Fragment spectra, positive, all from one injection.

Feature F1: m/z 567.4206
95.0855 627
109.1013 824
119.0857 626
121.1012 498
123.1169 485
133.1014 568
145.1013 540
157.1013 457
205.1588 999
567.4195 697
The ion is C40H55O2+. Retention 419 s.
Peaks:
m/z 567.4195 C40H55O2+ (precursor)
m/z 205.1588 C14H21O+
m/z 157.1013 C12H13+
m/z 145.1013 C11H13+
m/z 133.1014 C10H13+
m/z 123.1169 C9H15+
m/z 121.1012 C9H13+
m/z 119.0857 C9H11+
m/z 109.1013 C8H13+
m/z 95.0855 C7H11+

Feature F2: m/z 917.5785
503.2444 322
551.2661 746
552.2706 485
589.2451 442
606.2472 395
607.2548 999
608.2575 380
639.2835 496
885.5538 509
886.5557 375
Not annotated. Retention 417 s.

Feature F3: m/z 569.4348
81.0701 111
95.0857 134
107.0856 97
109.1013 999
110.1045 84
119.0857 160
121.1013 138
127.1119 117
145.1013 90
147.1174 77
Likely formula C40H56O2 ([M+H]+, ion C40H57O2+). Class: Prenol lipids. Retention 397 s.
Peaks:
m/z 147.1174 C11H15+
m/z 145.1013 C11H13+
m/z 127.1119 C8H15O+
m/z 121.1013 C9H13+
m/z 119.0857 C9H11+
m/z 109.1013 C8H13+
m/z 107.0856 C8H11+
m/z 95.0857 C7H11+
m/z 81.0701 C6H9+
Structure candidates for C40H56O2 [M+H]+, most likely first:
Zeaxanthin, CC(C=CC=C(C)C=CC1=C(C)CC(O)CC1(C)C)=CC=CC=C(C)C=CC=C(C)C=CC1=C(C)CC(O)CC1(C)C: 0.30
CC(C=CC=C(C)C=CC1=C(C)CCCC1(C)C)=CC=CC=C(C)C=CC=C(C)C1=CC2C(C)(C)CC(O)CC2(C)O1: 0.05
Cryptocapsin, CC(C=CC=C(C)C=CC(=O)C1(C)CC(O)CC1(C)C)=CC=CC=C(C)C=CC=C(C)C=CC1=C(C)CCCC1(C)C: 0.04
something else: 0.61

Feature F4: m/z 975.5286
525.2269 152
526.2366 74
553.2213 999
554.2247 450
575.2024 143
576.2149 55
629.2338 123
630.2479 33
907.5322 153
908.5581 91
Not annotated. Retention 416 s.

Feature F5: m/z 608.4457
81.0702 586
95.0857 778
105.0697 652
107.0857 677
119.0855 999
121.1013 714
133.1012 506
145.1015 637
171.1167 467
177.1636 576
The ion is C42H58NO2+. Another ion of the same compound would help confirm this. Retention 417 s.
Peaks:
m/z 177.1636 C13H21+
m/z 171.1167 C13H15+
m/z 145.1015 C11H13+
m/z 133.1012 C10H13+
m/z 121.1013 C9H13+
m/z 119.0855 C9H11+
m/z 107.0857 C8H11+
m/z 105.0697 C8H9+
m/z 95.0857 C7H11+
m/z 81.0702 C6H9+

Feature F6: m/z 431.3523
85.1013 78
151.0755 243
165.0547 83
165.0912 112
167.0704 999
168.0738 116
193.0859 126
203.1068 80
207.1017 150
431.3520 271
The ion is C28H47O3+. Retention 399 s.
Peaks:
m/z 431.3520 C28H47O3+ (precursor)
m/z 207.1017 C12H15O3+
m/z 203.1068 C13H15O2+
m/z 193.0859 C11H13O3+
m/z 167.0704 C9H11O3+
m/z 165.0912 C10H13O2+
m/z 165.0547 C9H9O3+
m/z 151.0755 C9H11O2+
m/z 85.1013 C6H13+

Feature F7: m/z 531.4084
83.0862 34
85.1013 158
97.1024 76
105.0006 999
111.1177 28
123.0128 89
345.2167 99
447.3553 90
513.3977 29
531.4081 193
Likely formula C30H58O5S ([M+H]+, ion C30H59O5S+). Class: Carboxylic acids and derivatives. Retention 402 s.
Peaks:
m/z 531.4081 C30H59O5S+ (precursor)
m/z 105.0006 C3H5O2S+
m/z 85.1013 C6H13+
Structure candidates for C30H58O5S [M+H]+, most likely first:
Didodecyl 3,3'-sulphinylbispropionate, CCCCCCCCCCCCOC(=O)CC[S+]([O-])CCC(=O)OCCCCCCCCCCCC: 0.44
CCCCCCCCCCCCOC(=O)CCSCCC(=O)OCCCCCCC(O)CCCCC: 0.04
CCCCCCCCCCCCOC(=O)CCSCC(O)C(=O)OCCCCCCCCCCCC: 0.03
CCCCCCCCCCCCOC(=O)CCSCCC(=O)OCCCCCCCCCCCCO (in silico): 0.03
something else: 0.46

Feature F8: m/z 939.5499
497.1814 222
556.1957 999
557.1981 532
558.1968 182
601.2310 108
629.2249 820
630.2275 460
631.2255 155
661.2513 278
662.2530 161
Unknown. Retention 395 s.

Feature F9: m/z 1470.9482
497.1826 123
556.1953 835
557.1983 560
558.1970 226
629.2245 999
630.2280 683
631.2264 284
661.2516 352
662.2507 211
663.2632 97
No annotation. Retention 397 s.

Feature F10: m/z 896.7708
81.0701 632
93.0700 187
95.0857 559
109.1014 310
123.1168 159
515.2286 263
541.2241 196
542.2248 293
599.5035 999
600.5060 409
Lipid: TG 54:6 (C57H98O6, [M+NH4]+). Only the total of carbons and double bonds is known. Retention 394 s.
Peaks:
m/z 599.5035 C39H67O4+
m/z 123.1168 C9H15+
m/z 109.1014 C8H13+
m/z 95.0857 C7H11+
m/z 93.0700 C7H9+
m/z 81.0701 C6H9+

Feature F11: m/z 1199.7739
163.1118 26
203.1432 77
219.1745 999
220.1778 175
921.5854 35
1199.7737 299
C73H108O12, seen as [M+Na]+; assigned to Antioxidant 1010, CC(C)(C)c1cc(CCC(=O)OCC(COC(=O)CCc2cc(C(C)(C)C)c(O)c(C(C)(C)C)c2)(COC(=O)CCc2cc(C(C)(C)C)c(O)c(C(C)(C)C)c2)COC(=O)CCc2cc(C(C)(C)C)c(O)c(C(C)(C)C)c2)cc(C(C)(C)C)c1O. Retention 410 s.
Peaks:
m/z 1199.7737 C73H108NaO12+ (precursor)
m/z 219.1745 C15H23O+ (piece *Cc1cc(C(C)(C)C)c(O)c(C(C)(C)C)c1)
m/z 203.1432 C14H19O+
Structure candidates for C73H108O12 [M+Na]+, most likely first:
Antioxidant 1010, CC(C)(C)c1cc(CCC(=O)OCC(COC(=O)CCc2cc(C(C)(C)C)c(O)c(C(C)(C)C)c2)(COC(=O)CCc2cc(C(C)(C)C)c(O)c(C(C)(C)C)c2)COC(=O)CCc2cc(C(C)(C)C)c(O)c(C(C)(C)C)c2)cc(C(C)(C)C)c1O: 0.96
something else: 0.04

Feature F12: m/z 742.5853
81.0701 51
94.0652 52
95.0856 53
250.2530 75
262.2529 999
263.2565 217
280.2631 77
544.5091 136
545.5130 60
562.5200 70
Lipid HexCer 36:2;O3 (C42H79NO9, [M+H]+); chains and positions are not fixed. Retention 407 s.
Peaks:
m/z 562.5200 C36H68NO3+ loss of C6H12O6
m/z 544.5091 C36H66NO2+ loss of C6H14O7
m/z 280.2631 C18H34NO+
m/z 262.2529 C18H32N+
m/z 250.2530 C17H32N+
m/z 95.0856 C7H11+
m/z 94.0652 C6H8N+
m/z 81.0701 C6H9+

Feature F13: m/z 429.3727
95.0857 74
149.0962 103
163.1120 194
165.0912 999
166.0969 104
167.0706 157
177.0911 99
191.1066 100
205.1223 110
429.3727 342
The ion is C29H49O2+. Retention 395 s.
Peaks:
m/z 429.3727 C29H49O2+ (precursor)
m/z 205.1223 C13H17O2+
m/z 191.1066 C12H15O2+
m/z 177.0911 C11H13O2+
m/z 165.0912 C10H13O2+
m/z 163.1120 C11H15O+
m/z 149.0962 C10H13O+
m/z 95.0857 C7H11+
Structure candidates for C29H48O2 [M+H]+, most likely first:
Cc1c(C)c2c(c(C)c1O)CCC(C)(C=CCC(C)CCCC(C)CCCC(C)C)O2: 0.26
something else: 0.74

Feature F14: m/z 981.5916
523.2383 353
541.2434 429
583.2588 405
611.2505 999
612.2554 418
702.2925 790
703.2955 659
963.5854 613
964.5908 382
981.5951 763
Not annotated. Retention 410 s.

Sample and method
Sample origin: Zea mays
Acquired on: Q-Exactive
Preparation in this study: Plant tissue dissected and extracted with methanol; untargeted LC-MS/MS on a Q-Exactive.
Extract: methanol
Treatment: untreated control
Material: corn plant tissue
Project: Corn-Bacillus Interaction V
